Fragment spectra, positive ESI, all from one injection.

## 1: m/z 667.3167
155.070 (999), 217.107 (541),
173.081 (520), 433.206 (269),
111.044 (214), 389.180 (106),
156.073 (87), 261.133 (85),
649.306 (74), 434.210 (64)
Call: Likely formula C30H50O16 ([M+H]+, ion C30H51O16+). Likely class: Carboxylic acids and derivatives. tR 248 s.
Annotated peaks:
  649.306: C30H49O15+ (loss of H2O)
  433.206: C20H33O10+
  389.180: C18H29O9+
  261.133: C12H21O6+
  217.107: C10H17O5+
  111.044: C6H7O2+

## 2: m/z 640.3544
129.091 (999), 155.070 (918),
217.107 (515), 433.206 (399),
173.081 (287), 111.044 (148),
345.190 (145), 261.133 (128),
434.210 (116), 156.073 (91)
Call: Likely formula C29H50O14 ([M+NH4]+, ion C29H54NO14+). tR 306 s.
Annotated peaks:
  433.206: C20H33O10+
  345.190: C17H29O7+
  261.133: C12H21O6+
  217.107: C10H17O5+
  129.091: C7H13O2+
  111.044: C6H7O2+

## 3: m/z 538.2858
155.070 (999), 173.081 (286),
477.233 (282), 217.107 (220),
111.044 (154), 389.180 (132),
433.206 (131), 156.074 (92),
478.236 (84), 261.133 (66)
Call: Likely formula C24H40O12 ([M+NH4]+, ion C24H44NO12+). Likely class: Carboxylic acids and derivatives. tR 273 s.
Annotated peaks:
  477.233: C22H37O11+ (loss of C2H7NO)
  433.206: C20H33O10+
  389.180: C18H29O9+
  261.133: C12H21O6+
  217.107: C10H17O5+
  111.044: C6H7O2+

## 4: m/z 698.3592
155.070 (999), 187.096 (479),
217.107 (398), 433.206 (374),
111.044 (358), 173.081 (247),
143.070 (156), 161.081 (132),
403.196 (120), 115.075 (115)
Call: Likely formula C31H52O16 ([M+NH4]+, ion C31H56NO16+). Likely class: Carboxylic acids and derivatives. tR 282 s.
Annotated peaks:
  433.206: C20H33O10+
  403.196: C19H31O9+
  217.107: C10H17O5+
  187.096: C9H15O4+
  161.081: C7H13O4+
  143.070: C7H11O3+
  115.075: C6H11O2+
  111.044: C6H7O2+

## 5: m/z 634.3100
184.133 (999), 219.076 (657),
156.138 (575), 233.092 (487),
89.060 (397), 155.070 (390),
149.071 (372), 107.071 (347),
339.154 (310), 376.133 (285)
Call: The ion is C29H48NO14+. This ion alone may not settle the call. tR 276 s.
Annotated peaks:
  184.133: C10H18NO2+
  156.138: C9H18NO+
  107.071: C4H11O3+
  89.060: C4H9O2+

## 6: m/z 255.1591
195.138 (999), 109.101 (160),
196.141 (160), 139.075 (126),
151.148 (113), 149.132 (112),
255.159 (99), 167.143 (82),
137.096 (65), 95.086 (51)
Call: The ion is C14H23O4+. tR 272 s.
Annotated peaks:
  255.159: precursor
  195.138: C12H19O2+ (loss of C2H4O2)
  167.143: C11H19O+ (loss of C3H4O3)
  151.148: C11H19+
  149.132: C11H17+
  139.075: C8H11O2+
  137.096: C9H13O+
  109.101: C8H13+
  95.086: C7H11+

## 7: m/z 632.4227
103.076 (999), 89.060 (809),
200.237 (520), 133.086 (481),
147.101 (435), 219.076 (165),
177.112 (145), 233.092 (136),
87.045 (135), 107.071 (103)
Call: The ion is C29H62NO13+. tR 269 s.
Annotated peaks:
  200.237: C13H30N+
  177.112: C8H17O4+
  147.101: C7H15O3+
  133.086: C6H13O3+
  107.071: C4H11O3+
  103.076: C5H11O2+
  89.060: C4H9O2+
  87.045: C4H7O2+

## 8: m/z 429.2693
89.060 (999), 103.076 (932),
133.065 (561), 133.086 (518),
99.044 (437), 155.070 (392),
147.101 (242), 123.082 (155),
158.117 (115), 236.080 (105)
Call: Likely formula C19H40O10 ([M+H]+, ion C19H41O10+). Likely class: Organooxygen compounds. tR 275 s.
Annotated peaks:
  147.101: C7H15O3+
  133.086: C6H13O3+
  133.065: C9H9O+
  123.082: C8H11O+
  103.076: C5H11O2+
  99.044: C5H7O2+
  89.060: C4H9O2+
Candidates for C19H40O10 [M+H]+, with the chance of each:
  nonaethylene glycol monomethyl ether, COCCOCCOCCOCCOCCOCCOCCOCCOCCO: 0.27
  something else: 0.73

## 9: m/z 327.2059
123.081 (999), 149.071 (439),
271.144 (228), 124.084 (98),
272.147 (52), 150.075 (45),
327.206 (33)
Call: Likely formula C20H26N2O2 ([M+H]+, ion C20H27N2O2+). Likely class: Benzene and substituted derivatives. tR 292 s.
Annotated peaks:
  327.206: precursor
  271.144: C16H19N2O2+ (loss of C4H8)
  149.071: C8H9N2O+
  123.081: C8H11O+

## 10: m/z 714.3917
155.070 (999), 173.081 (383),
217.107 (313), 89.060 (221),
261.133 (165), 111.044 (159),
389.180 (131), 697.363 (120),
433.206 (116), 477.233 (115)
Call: Likely formula C32H56O16 ([M+NH4]+, ion C32H60NO16+). tR 259 s.
Annotated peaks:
  697.363: C32H57O16+ (loss of NH3)
  477.233: C22H37O11+
  433.206: C20H33O10+
  389.180: C18H29O9+
  261.133: C12H21O6+
  217.107: C10H17O5+
  111.044: C6H7O2+
  89.060: C4H9O2+

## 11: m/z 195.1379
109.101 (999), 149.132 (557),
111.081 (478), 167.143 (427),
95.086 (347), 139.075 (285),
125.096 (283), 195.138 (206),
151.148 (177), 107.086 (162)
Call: Likely formula C12H18O2 ([M+H]+, ion C12H19O2+). tR 302 s.
Annotated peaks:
  195.138: precursor
  167.143: C11H19O+ (loss of CO)
  151.148: C11H19+ (loss of CO2)
  149.132: C11H17+ (loss of CH2O2)
  139.075: C8H11O2+ (loss of C4H8)
  125.096: C8H13O+ (loss of C4H6O)
  111.081: C7H11O+ (loss of C5H8O)
  109.101: C8H13+ (loss of C4H6O2)
  107.086: C8H11+ (loss of C4H8O2)
  95.086: C7H11+

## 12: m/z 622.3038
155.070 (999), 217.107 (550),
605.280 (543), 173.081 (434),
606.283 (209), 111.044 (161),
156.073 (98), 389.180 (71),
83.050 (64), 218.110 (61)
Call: Likely formula C28H44O14 ([M+NH4]+, ion C28H48NO14+). Likely class: Carboxylic acids and derivatives. tR 299 s.
Annotated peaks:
  605.280: C28H45O14+ (loss of NH3)
  389.180: C18H29O9+
  217.107: C10H17O5+
  111.044: C6H7O2+
  83.050: C5H7O+

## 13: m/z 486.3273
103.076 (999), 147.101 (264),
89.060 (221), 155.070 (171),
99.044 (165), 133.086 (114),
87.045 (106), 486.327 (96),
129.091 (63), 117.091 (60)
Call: Likely formula C22H44O10 ([M+NH4]+, ion C22H48NO10+). tR 257 s.
Annotated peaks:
  486.327: precursor
  147.101: C7H15O3+
  133.086: C6H13O3+
  129.091: C7H13O2+
  117.091: C6H13O2+
  103.076: C5H11O2+
  99.044: C5H7O2+
  89.060: C4H9O2+
  87.045: C4H7O2+

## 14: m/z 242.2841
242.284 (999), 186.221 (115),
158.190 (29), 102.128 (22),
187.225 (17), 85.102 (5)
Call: The ion is C16H36N+. Likely class: Organonitrogen compounds. tR 289 s.
Annotated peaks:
  242.284: precursor
  186.221: C12H28N+ (loss of C4H8)
  158.190: C10H24N+ (loss of C6H12)
  102.128: C6H16N+
  85.102: C6H13+

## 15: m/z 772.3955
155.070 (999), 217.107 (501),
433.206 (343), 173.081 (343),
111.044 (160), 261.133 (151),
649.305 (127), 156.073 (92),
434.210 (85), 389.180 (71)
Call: Likely formula C34H58O18 ([M+NH4]+, ion C34H62NO18+). tR 253 s.
Annotated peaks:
  433.206: C20H33O10+
  389.180: C18H29O9+
  261.133: C12H21O6+
  217.107: C10H17O5+
  111.044: C6H7O2+

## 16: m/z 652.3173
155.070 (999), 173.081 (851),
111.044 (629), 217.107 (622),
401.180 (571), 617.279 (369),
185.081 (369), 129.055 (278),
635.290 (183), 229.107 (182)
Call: Likely formula C29H46O15 ([M+NH4]+, ion C29H50NO15+). tR 265 s.
Annotated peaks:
  635.290: C29H47O15+ (loss of NH3)
  617.279: C29H45O14+ (loss of H2O + NH3)
  401.180: C19H29O9+
  229.107: C11H17O5+
  217.107: C10H17O5+
  185.081: C9H13O4+
  129.055: C6H9O3+
  111.044: C6H7O2+

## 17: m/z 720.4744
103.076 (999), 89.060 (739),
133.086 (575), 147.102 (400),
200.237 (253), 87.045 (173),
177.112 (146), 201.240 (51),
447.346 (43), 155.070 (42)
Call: The ion is C33H70NO15+. tR 273 s.
Annotated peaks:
  200.237: C13H30N+
  177.112: C8H17O4+
  147.102: C7H15O3+
  133.086: C6H13O3+
  103.076: C5H11O2+
  89.060: C4H9O2+
  87.045: C4H7O2+

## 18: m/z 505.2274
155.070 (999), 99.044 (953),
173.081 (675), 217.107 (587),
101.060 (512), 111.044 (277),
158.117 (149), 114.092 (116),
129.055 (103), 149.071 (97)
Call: The ion is C23H37O12+. Likely class: Carboxylic acids and derivatives. tR 260 s.
Annotated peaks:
  217.107: C10H17O5+
  129.055: C6H9O3+
  111.044: C6H7O2+
  101.060: C5H9O2+
  99.044: C5H7O2+

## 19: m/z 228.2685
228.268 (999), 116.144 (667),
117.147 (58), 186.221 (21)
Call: The ion is C15H34N+. Likely class: Organonitrogen compounds. tR 274 s.
Annotated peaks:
  228.268: precursor
  116.144: C7H18N+

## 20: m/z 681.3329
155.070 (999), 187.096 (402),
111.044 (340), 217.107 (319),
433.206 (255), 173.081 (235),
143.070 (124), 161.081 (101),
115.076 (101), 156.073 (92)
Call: Likely formula C31H52O16 ([M+H]+, ion C31H53O16+). Likely class: Carboxylic acids and derivatives. tR 283 s.
Annotated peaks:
  433.206: C20H33O10+
  217.107: C10H17O5+
  187.096: C9H15O4+
  161.081: C7H13O4+
  143.070: C7H11O3+
  115.076: C6H11O2+
  111.044: C6H7O2+

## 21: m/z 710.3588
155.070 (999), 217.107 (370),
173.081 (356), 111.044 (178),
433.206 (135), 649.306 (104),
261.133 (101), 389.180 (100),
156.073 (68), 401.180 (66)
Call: Likely formula C32H52O16 ([M+NH4]+, ion C32H56NO16+). Likely class: Carboxylic acids and derivatives. tR 307 s.
Annotated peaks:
  649.306: C30H49O15+ (loss of C2H7NO)
  433.206: C20H33O10+
  401.180: C19H29O9+
  389.180: C18H29O9+
  261.133: C12H21O6+
  217.107: C10H17O5+
  111.044: C6H7O2+

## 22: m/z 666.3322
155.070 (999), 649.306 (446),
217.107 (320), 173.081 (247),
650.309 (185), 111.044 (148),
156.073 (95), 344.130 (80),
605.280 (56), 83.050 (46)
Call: Likely formula C30H48O15 ([M+NH4]+, ion C30H52NO15+). Likely class: Carboxylic acids and derivatives. tR 299 s.
Annotated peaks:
  649.306: C30H49O15+ (loss of NH3)
  605.280: C28H45O14+ (loss of C2H7NO)
  344.130: C22H18NO3+
  217.107: C10H17O5+
  111.044: C6H7O2+
  83.050: C5H7O+
Candidates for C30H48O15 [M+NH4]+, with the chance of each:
  O=C1CCCCC(=O)OCCOCCOC(=O)CCCCC(=O)OCCOCCOC(=O)CCCCC(=O)OCCOCCO1 (in silico): 0.21
  something else: 0.79

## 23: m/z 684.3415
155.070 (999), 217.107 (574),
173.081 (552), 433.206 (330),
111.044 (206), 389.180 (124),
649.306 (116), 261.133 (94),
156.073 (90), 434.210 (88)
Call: Likely formula C30H50O16 ([M+NH4]+, ion C30H54NO16+). Likely class: Carboxylic acids and derivatives. tR 249 s.
Annotated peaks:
  649.306: C30H49O15+ (loss of H2O + NH3)
  433.206: C20H33O10+
  389.180: C18H29O9+
  261.133: C12H21O6+
  217.107: C10H17O5+
  111.044: C6H7O2+

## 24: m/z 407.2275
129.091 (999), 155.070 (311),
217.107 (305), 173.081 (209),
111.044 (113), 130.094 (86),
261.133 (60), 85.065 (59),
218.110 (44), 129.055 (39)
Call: Likely formula C19H34O9 ([M+H]+, ion C19H35O9+). Likely class: Fatty Acyls. tR 262 s.
Annotated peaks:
  261.133: C12H21O6+
  217.107: C10H17O5+
  129.091: C7H13O2+
  111.044: C6H7O2+
  85.065: C5H9O+

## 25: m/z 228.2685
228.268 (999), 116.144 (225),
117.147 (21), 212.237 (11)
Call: The ion is C15H34N+. Likely class: Organonitrogen compounds. tR 304 s.
Annotated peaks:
  228.268: precursor
  212.237: C14H30N+ (loss of CH4)
  116.144: C7H18N+

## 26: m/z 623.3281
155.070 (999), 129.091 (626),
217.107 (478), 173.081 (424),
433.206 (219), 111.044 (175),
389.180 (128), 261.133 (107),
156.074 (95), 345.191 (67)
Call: The ion is C29H51O14+. This ion alone may not settle the call. tR 306 s.
Annotated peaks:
  433.206: C20H33O10+
  389.180: C18H29O9+
  345.191: C17H29O7+
  261.133: C12H21O6+
  217.107: C10H17O5+
  129.091: C7H13O2+
  111.044: C6H7O2+

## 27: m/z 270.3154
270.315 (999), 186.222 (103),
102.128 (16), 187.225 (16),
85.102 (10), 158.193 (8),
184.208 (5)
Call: The ion is C18H40N+. Likely class: Organonitrogen compounds. tR 313 s.
Annotated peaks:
  270.315: precursor
  186.222: C12H28N+ (loss of C6H12)
  102.128: C6H16N+
  85.102: C6H13+

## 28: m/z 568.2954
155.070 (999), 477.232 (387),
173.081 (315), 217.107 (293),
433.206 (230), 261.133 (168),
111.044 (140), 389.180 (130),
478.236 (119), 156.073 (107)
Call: Likely formula C25H42O13 ([M+NH4]+, ion C25H46NO13+). tR 256 s.
Annotated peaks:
  477.232: C22H37O11+ (loss of C3H9NO2)
  433.206: C20H33O10+
  389.180: C18H29O9+
  261.133: C12H21O6+
  217.107: C10H17O5+
  111.044: C6H7O2+

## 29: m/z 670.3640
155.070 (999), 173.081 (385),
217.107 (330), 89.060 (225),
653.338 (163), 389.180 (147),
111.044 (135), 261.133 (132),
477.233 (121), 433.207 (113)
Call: Likely formula C30H52O15 ([M+NH4]+, ion C30H56NO15+). Likely class: Carboxylic acids and derivatives. tR 259 s.
Annotated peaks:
  653.338: C30H53O15+ (loss of NH3)
  477.233: C22H37O11+
  433.207: C20H33O10+
  389.180: C18H29O9+
  261.133: C12H21O6+
  217.107: C10H17O5+
  111.044: C6H7O2+
  89.060: C4H9O2+

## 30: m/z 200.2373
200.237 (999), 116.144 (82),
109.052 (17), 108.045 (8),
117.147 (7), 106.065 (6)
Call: The ion is C13H30N+. Likely class: Organonitrogen compounds. tR 283 s.
Annotated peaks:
  200.237: precursor
  116.144: C7H18N+ (loss of C6H12)

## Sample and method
Source: Homo sapiens
Instrument: Q Exactive
Preparation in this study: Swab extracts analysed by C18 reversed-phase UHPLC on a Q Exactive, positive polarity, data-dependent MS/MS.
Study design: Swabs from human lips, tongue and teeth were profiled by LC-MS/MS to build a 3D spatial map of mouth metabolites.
Method: C18 RP-UHPLC, Q Exactive, positive mode
Material: mouth swab
Study: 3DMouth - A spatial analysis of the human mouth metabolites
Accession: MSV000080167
